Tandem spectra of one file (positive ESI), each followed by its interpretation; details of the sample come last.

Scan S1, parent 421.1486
137.0596 82 C8H9O2+
147.0437 16 C9H7O2+
167.0698 100 C9H11O3+
179.0703 15 C10H11O3+
207.0644 74 C11H11O4+
210.0520 25 C10H10O5+•
225.0762 59 C11H13O5+
228.2056 8
249.0763 13 C13H13O5+
371.9189 7
-> Composition C21H25O9+; not identified further. Estimated probability 0.99. RT = 3.3 min

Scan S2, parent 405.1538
129.0696 4 C10H9+
137.0595 100 C8H9O2+
157.0644 8 C11H9O+
165.0544 6 C9H9O3+
167.0701 85 C9H11O3+
175.0751 15 C11H11O2+
187.0745 5 C12H11O2+
189.0905 15 C12H13O2+
233.0799 10 C13H13O4+
341.1382 5 C20H21O5+
-> C21H25O8+; most likely C21H24O8 as [M+H]+. No structure assigned. Estimated probability 1.00. RT = 3.4 min

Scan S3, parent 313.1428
95.0491 7 C6H7O+
119.0489 13 C8H7O+
137.0595 35 C8H9O2+
151.0751 100 C9H11O2+
157.0643 9 C11H9O+
189.0907 57 C12H13O2+
221.0950 8 C16H13O+
249.0915 11 C17H13O2+
253.1228 9 C17H17O2+
313.1436 19 precursor
-> Composition C19H21O4+; not identified further. Estimated probability 1.00. RT = 3.6 min

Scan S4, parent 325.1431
134.0719 8 C9H10O+•
137.0597 7 C8H9O2+
145.0647 13 C10H9O+
147.0801 22 C10H11O+
161.0590 5 C10H9O2+
165.9800 5
173.0592 13 C11H9O2+
202.7843 5
297.1118 15 C18H17O4+
325.1427 100 precursor
-> Composition C20H21O4+; not identified further. Estimated probability 1.00. RT = 3.6 min

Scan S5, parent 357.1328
129.0695 29 C10H9+
137.0596 100 C8H9O2+
149.0597 19 C9H9O2+
157.0644 24 C11H9O+
174.0673 32 C11H10O2+•
175.0749 44 C11H11O2+
189.0910 66 C12H13O2+
233.0803 43 C13H13O4+
311.1273 17 C19H19O4+
329.1388 12 C19H21O5+
-> Composition C20H21O6+; not identified further. Estimated probability 1.00. RT = 3.7 min

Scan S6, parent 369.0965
265.0855 42 C17H13O3+
291.0647 19 C18H11O4+
293.0804 14 C18H13O4+
307.0960 10 C19H15O4+
309.0752 18 C18H13O5+
319.0596 11 C19H11O5+
323.0909 25 C19H15O5+
325.1064 16 C19H17O5+
351.0856 21 C20H15O6+
369.0963 100 precursor
-> C20H17O7+; most likely C20H16O7 as [M+H]+. No structure assigned. Estimated probability 0.96. RT = 3.8 min

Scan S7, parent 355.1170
137.0594 45 C8H9O2+
153.0544 9 C8H9O3+
161.0595 11 C10H9O2+
163.0752 10 C10H11O2+
193.0494 11 C10H9O4+
277.0858 27 C18H13O3+
305.0791 9
322.0824 9
337.1065 100 C20H17O5+
355.1167 23 precursor
-> Composition C20H19O6+; not identified further. Estimated probability 1.00. RT = 3.8 min

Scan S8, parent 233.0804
128.0618 11 C10H8+•
129.0696 57 C10H9+
131.0852 9 C10H11+
157.0645 50 C11H9O+
158.0721 10
174.0672 82 C11H10O2+•
175.0750 100 C11H11O2+
187.0748 22 C12H11O2+
189.0907 65 C12H13O2+
233.0812 18 precursor
-> Composition C13H13O4+; not identified further. Estimated probability 1.00. RT = 3.8 min

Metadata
Source given for the study: environmental samples
Acquired on: Q Exactive
Method: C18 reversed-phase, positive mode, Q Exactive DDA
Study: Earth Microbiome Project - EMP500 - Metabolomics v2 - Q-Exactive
